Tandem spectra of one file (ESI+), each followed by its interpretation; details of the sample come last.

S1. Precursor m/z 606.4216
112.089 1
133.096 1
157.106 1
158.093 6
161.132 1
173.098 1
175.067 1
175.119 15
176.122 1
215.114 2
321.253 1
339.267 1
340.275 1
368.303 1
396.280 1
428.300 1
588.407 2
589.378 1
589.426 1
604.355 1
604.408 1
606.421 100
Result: Ion C32H56N5O6+, likely [M+H]+ of C32H55N5O6; structure open. RT = 4.4 min.
Annotated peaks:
  m/z 133.096 C5H13N2O2+
  m/z 161.132 C12H17+
  m/z 175.119 C6H15N4O2+
  m/z 215.114 C8H15N4O3+
  m/z 321.253 C19H33N2O2+
  m/z 340.275 C22H34N3+
  m/z 396.280 C16H38N5O6+
  m/z 588.407 C32H54N5O5+ loss of H2O
  m/z 606.421 C32H56N5O6+ (precursor)
Candidates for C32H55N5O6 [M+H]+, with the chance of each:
  CC(CCC(=O)NCC(=O)NC(CCCNC(=N)N)C(=O)O)C1CCC2C3CCC4CC(O)CCC4(C)C3CC(O)C12C (in silico) 7%
  CC(CCC(=O)NCC(=O)NC(CCCNC(=N)N)C(=O)O)C1CCC2C3C(O)CC4CC(O)CCC4(C)C3CCC12C (in silico) 4%
  CC(CCC(=O)NCC(=O)NC(CCCNC(=N)N)C(=O)O)C1CCC2C3CC(O)C4CC(O)CCC4(C)C3CCC12C (in silico) 3%
  none of these 86%

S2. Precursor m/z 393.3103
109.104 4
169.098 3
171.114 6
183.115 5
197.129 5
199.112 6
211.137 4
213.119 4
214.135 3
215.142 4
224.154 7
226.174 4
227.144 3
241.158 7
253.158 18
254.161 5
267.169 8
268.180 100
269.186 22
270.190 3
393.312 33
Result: C23H41N2O3+ fits the precursor and fragments; [M+H]+ of C23H40N2O3. Structure not assigned. RT = 8.9 min.
Annotated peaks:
  m/z 171.114 C8H15N2O2+
  m/z 183.115 C14H15+
  m/z 197.129 C10H17N2O2+ loss of C13H24O
  m/z 199.112 C14H15O+ loss of C9H26N2O2
  m/z 215.142 C15H19O+ loss of C8H22N2O2
  m/z 267.169 C14H23N2O3+ loss of C9H18
  m/z 269.186 C14H25N2O3+ loss of C9H16
  m/z 393.312 C23H41N2O3+ (precursor)

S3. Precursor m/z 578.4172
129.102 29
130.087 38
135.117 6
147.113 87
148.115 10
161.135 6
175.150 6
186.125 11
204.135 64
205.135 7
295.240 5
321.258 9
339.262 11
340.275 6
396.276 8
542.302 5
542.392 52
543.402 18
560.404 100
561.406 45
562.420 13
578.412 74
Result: Ion C32H56N3O6+, likely [M+H]+ of C32H55N3O6; structure open. RT = 4.4 min.
Annotated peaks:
  m/z 129.102 C6H13N2O+
  m/z 130.087 C6H12NO2+
  m/z 135.117 C10H15+
  m/z 147.113 C6H15N2O2+
  m/z 205.135 C12H17N2O+
  m/z 339.262 C19H35N2O3+
  m/z 340.275 C22H34N3+
  m/z 396.276 C22H38NO5+ loss of C10H18N2O
  m/z 542.392 C32H52N3O4+ loss of 2 H2O
  m/z 560.404 C32H54N3O5+ loss of H2O
  m/z 578.412 C32H56N3O6+ (precursor)
Candidates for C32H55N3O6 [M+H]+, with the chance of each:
  CC(CCC(=O)NCC(=O)NC(CCCCN)C(=O)O)C1CCC2C3CCC4CC(O)CCC4(C)C3CC(O)C12C 20%
  CC(CCC(=O)NCC(=O)NC(CCCCN)C(=O)O)C1CCC2C3CC(O)C4CC(O)CCC4(C)C3CCC12C (in silico) 7%
  CC(CCC(=O)NCC(=O)NC(CCCCN)C(=O)O)C1CCC2C3C(O)CC4CC(O)CCC4(C)C3CCC12C (in silico) 5%
  none of these 68%

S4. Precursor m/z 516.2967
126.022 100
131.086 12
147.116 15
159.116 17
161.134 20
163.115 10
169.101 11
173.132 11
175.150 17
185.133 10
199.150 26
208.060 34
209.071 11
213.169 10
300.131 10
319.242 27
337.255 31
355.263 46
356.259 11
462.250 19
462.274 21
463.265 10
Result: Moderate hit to taurohyocholic acid, CC(CCC(=O)NCCS(=O)(=O)O)C1CCC2C3C(O)C(O)C4CC(O)CCC4(C)C3CCC12C; C26H45NO7S as [M+H]+. The formula is firmer than the structure. RT = 4.2 min.
Annotated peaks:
  m/z 126.022 C2H8NO3S+
  m/z 147.116 C11H15+
  m/z 159.116 C12H15+
  m/z 173.132 C13H17+
  m/z 175.150 C10H23S+
  m/z 185.133 C14H17+
  m/z 208.060 C10H10NO4+
  m/z 213.169 C13H25S+

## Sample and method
Source given for the study: animalia
MS platform: maXis
Preparation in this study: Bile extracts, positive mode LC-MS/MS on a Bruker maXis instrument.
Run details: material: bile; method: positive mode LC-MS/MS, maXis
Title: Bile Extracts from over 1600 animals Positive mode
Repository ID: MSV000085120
